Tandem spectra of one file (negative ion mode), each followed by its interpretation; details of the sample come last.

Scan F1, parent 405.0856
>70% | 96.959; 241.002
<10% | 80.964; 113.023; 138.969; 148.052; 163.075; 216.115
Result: Likely formula C16H22O10S ([M-H]-, ion C16H21O10S-).

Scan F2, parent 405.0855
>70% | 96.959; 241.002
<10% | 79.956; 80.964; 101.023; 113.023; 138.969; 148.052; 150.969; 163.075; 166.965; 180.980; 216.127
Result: Likely formula C16H22O10S ([M-H]-, ion C16H21O10S-).

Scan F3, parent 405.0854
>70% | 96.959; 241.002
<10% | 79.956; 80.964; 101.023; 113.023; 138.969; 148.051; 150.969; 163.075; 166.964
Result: Likely formula C16H22O10S ([M-H]-, ion C16H21O10S-).

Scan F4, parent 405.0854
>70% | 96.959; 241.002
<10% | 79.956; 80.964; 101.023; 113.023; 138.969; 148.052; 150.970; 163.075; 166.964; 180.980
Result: Likely formula C16H22O10S ([M-H]-, ion C16H21O10S-).

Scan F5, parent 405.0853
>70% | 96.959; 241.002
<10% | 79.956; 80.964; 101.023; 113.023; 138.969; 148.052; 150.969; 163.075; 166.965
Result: Likely formula C16H22O10S ([M-H]-, ion C16H21O10S-).

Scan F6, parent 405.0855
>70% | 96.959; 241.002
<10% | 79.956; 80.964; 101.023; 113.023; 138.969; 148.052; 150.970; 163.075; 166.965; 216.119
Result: Likely formula C16H22O10S ([M-H]-, ion C16H21O10S-).

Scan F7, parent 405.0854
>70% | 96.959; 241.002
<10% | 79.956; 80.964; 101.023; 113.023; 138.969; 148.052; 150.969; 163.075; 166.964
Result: Likely formula C16H22O10S ([M-H]-, ion C16H21O10S-).

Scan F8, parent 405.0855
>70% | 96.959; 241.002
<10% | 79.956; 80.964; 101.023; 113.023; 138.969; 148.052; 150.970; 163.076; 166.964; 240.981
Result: Likely formula C16H22O10S ([M-H]-, ion C16H21O10S-).

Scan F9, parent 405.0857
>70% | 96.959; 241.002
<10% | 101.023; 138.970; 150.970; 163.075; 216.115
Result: Likely formula C16H22O10S ([M-H]-, ion C16H21O10S-).

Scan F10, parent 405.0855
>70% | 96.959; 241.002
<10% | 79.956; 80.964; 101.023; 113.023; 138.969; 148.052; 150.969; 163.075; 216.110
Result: Likely formula C16H22O10S ([M-H]-, ion C16H21O10S-).

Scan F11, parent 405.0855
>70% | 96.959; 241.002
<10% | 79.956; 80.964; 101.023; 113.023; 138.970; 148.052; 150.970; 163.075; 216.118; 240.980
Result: Likely formula C16H22O10S ([M-H]-, ion C16H21O10S-).

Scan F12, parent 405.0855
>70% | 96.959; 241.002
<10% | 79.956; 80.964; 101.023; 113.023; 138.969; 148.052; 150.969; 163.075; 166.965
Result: Likely formula C16H22O10S ([M-H]-, ion C16H21O10S-).

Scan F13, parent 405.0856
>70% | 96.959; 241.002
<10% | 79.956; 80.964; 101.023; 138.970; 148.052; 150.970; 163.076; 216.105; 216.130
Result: Likely formula C16H22O10S ([M-H]-, ion C16H21O10S-).

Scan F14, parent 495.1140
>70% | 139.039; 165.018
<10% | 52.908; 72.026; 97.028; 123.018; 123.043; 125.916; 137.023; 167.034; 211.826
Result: Likely formula C22H24O13 ([M-H]-, ion C22H23O13-).
Structure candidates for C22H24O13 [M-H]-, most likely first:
  COc1cc(C(=O)Oc2cc(OC3OC(CO)C(O)C(O)C3O)cc(O)c2CC(=O)O)ccc1O: 0.17
  something else: 0.83

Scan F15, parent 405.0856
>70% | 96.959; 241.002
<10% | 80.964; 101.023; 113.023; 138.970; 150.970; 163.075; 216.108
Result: Likely formula C16H22O10S ([M-H]-, ion C16H21O10S-).

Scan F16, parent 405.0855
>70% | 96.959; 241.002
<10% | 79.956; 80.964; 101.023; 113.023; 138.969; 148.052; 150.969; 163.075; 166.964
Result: Likely formula C16H22O10S ([M-H]-, ion C16H21O10S-).

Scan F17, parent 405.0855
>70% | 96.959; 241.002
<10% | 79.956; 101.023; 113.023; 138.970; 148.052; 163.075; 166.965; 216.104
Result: Likely formula C16H22O10S ([M-H]-, ion C16H21O10S-).

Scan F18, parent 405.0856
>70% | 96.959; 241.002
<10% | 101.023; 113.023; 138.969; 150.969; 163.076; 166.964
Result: Likely formula C16H22O10S ([M-H]-, ion C16H21O10S-).
